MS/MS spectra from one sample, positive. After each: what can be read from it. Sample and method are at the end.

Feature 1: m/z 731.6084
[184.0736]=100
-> Ion formula C41H84N2O6P+; adduct and structure open. Class: Sphingolipids.
Peaks:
184.0736 = C5H15NO4P+

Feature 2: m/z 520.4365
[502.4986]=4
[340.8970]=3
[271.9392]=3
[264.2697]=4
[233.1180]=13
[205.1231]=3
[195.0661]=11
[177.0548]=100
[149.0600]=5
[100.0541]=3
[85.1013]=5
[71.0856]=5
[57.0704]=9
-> Likely formula C32H54O4 ([M+NH4]+, ion C32H58NO4+).
Peaks:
57.0704 = C4H9+
71.0856 = C5H11+
85.1013 = C6H13+
149.0600 = C9H9O2+
177.0548 = C10H9O3+
195.0661 = C10H11O4+
233.1180 = C14H17O3+

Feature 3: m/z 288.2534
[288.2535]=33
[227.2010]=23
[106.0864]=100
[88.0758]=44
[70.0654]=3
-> Lauryl diethanolamide, CCCCCCCCCCCC(=O)N(CCO)CCO or a close isomer (C16H33NO3, [M+H]+). Class: Fatty Acyls.
Candidates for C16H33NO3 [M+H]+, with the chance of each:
Lauryl diethanolamide, CCCCCCCCCCCC(=O)N(CCO)CCO: 0.16
none of these: 0.84
Peaks:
88.0758 = C4H10NO+
106.0864 = C4H12NO2+
227.2010 = C14H27O2+
288.2535 = C16H34NO3+ precursor

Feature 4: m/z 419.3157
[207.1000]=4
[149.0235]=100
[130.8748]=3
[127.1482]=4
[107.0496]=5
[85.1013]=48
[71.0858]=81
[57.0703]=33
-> The ion is best explained as C26H43O4+.
Peaks:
57.0703 = C4H9+
71.0858 = C5H11+
85.1013 = C6H13+
107.0496 = C7H7O+
127.1482 = C9H19+
149.0235 = C8H5O3+

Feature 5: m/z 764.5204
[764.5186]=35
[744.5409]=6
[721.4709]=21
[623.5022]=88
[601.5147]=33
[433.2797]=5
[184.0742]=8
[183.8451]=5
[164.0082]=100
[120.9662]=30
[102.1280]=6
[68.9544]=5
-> Ion formula C41H76NNaO8P+; adduct and structure open. Class: Glycerophospholipids.
Peaks:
102.1280 = C6H16N+
164.0082 = C2H8NNaO4P+
601.5147 = C37H70NaO4+
764.5186 = C41H76NNaO8P+ precursor

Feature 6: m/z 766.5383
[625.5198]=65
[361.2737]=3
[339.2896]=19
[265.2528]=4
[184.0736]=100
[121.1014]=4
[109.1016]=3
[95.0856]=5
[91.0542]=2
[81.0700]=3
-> Ion formula C43H77NO8P+; adduct and structure open. Class: Glycerophospholipids.
Peaks:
95.0856 = C7H11+
184.0736 = C5H15NO4P+
265.2528 = C18H33O+
339.2896 = C21H39O3+
625.5198 = C41H69O4+

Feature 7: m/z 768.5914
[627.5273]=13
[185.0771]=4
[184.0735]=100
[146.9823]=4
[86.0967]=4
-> Ion formula C44H83NO7P+; adduct and structure open. Class: Glycerophospholipids.
Peaks:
184.0735 = C5H15NO4P+

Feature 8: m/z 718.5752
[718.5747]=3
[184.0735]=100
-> Likely formula C40H80NO7P ([M+H]+, ion C40H81NO7P+).
Peaks:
184.0735 = C5H15NO4P+
718.5747 = C40H81NO7P+ precursor

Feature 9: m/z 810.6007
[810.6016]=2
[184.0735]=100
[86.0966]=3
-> Lipid PC 38:4 (C46H84NO8P, [M+H]+); chains and positions are not fixed.
Peaks:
184.0735 = C5H15NO4P+
810.6016 = C46H85NO8P+ precursor

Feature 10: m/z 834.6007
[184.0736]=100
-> Likely formula C48H84NO8P ([M+H]+, ion C48H85NO8P+). Class: Glycerophospholipids.
Peaks:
184.0736 = C5H15NO4P+

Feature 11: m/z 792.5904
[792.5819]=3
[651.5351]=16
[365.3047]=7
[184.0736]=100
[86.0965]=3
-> Lipid: PC O-38:6 (C46H82NO7P, [M+H]+).
Peaks:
184.0736 = C5H15NO4P+
365.3047 = C23H41O3+
792.5819 = C46H83NO7P+ precursor

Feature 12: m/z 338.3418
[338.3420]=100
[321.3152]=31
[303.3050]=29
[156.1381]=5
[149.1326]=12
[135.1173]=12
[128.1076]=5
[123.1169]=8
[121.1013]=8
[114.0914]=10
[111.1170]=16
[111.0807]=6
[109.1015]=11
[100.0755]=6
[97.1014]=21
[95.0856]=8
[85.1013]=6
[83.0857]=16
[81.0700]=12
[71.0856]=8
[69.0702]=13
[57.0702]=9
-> C22H43NO, seen as [M+H]+: FA 22:1 amide. Belongs to fatty acid amide.
Peaks:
57.0702 = C4H9+
69.0702 = C5H9+
71.0856 = C5H11+
81.0700 = C6H9+
83.0857 = C6H11+
85.1013 = C6H13+
95.0856 = C7H11+
97.1014 = C7H13+
100.0755 = C5H10NO+
109.1015 = C8H13+
111.0807 = C7H11O+
111.1170 = C8H15+
114.0914 = C6H12NO+
121.1013 = C9H13+
123.1169 = C9H15+
128.1076 = C7H14NO+
135.1173 = C10H15+
149.1326 = C11H17+
156.1381 = C9H18NO+
303.3050 = C22H39+
321.3152 = C22H41O+
338.3420 = C22H44NO+ precursor

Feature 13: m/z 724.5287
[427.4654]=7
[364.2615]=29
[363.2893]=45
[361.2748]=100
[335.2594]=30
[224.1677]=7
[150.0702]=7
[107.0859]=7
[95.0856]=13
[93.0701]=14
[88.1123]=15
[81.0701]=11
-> Likely formula C41H74NO7P ([M+H]+, ion C41H75NO7P+). Class: Glycerophospholipids.
Peaks:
81.0701 = C6H9+
88.1123 = C5H14N+
93.0701 = C7H9+
95.0856 = C7H11+
107.0859 = C8H11+
335.2594 = C21H35O3+
361.2748 = C23H37O3+
363.2893 = C23H39O3+
364.2615 = C18H39NO4P+

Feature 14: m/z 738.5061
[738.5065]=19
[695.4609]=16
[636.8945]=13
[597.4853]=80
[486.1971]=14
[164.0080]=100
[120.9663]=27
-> Likely formula C39H74NO8P ([M+Na]+, ion C39H74NNaO8P+). Class: Glycerophospholipids.
Peaks:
164.0080 = C2H8NNaO4P+
597.4853 = C37H66NaO4+
695.4609 = C37H69NaO8P+
738.5065 = C39H74NNaO8P+ precursor

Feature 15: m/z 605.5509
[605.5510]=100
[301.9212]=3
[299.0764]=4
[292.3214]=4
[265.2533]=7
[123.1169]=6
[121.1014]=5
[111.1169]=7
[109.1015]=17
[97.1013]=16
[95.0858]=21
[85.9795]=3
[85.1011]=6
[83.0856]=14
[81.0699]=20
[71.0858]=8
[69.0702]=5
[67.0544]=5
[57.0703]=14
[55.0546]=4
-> Ion formula C39H73O4+; adduct and structure open. Class: Glycerolipids.
Peaks:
55.0546 = C4H7+
57.0703 = C4H9+
67.0544 = C5H7+
69.0702 = C5H9+
71.0858 = C5H11+
81.0699 = C6H9+
83.0856 = C6H11+
85.1011 = C6H13+
95.0858 = C7H11+
97.1013 = C7H13+
109.1015 = C8H13+
111.1169 = C8H15+
121.1014 = C9H13+
123.1169 = C9H15+
265.2533 = C18H33O+
605.5510 = C39H73O4+ precursor

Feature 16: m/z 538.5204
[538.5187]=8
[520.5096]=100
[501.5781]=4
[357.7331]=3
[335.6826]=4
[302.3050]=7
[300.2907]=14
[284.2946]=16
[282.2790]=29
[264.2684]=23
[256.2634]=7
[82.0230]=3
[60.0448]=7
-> Likely formula C34H67NO3 ([M+H]+, ion C34H68NO3+).
Peaks:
60.0448 = C2H6NO+
256.2634 = C16H34NO+
264.2684 = C18H34N+
282.2790 = C18H36NO+
284.2946 = C18H38NO+
300.2907 = C18H38NO2+
302.3050 = C18H40NO2+
520.5096 = C34H66NO2+
538.5187 = C34H68NO3+ precursor

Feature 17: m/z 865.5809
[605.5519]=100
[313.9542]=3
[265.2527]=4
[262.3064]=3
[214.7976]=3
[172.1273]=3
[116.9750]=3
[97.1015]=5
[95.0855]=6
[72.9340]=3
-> Lipid PI 36:1 (C45H85O13P, [M+H]+); chains and positions are not fixed.
Peaks:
95.0855 = C7H11+
97.1015 = C7H13+
605.5519 = C39H73O4+

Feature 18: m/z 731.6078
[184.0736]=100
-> Lipid: SM 36:1;O2 (C41H83N2O6P, [M+H]+).
Peaks:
184.0736 = C5H15NO4P+

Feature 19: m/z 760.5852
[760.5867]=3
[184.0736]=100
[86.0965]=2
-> Likely formula C42H82NO8P ([M+H]+, ion C42H83NO8P+). Class: Glycerophospholipids.
Peaks:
184.0736 = C5H15NO4P+
760.5867 = C42H83NO8P+ precursor

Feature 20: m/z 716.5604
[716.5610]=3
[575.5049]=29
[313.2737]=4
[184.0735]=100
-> Level 3: PC O-32:2 | C40H78NO7P | [M+H]+.
Peaks:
184.0735 = C5H15NO4P+
575.5049 = C37H67O4+
716.5610 = C40H79NO7P+ precursor

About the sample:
Organism: Homo sapiens
Mass spectrometer: Thermo Q Exactive Orbitrap
Sample metadata: strain: LNCaP AI; extract: butanol-methanol (1:1); material: LNCaP AI cells; method: positive polarity, reversed-phase C18; chromatography: Reversed phase; Acquity CSH C18 (100 x 2.1mm, 1.7um)
Study: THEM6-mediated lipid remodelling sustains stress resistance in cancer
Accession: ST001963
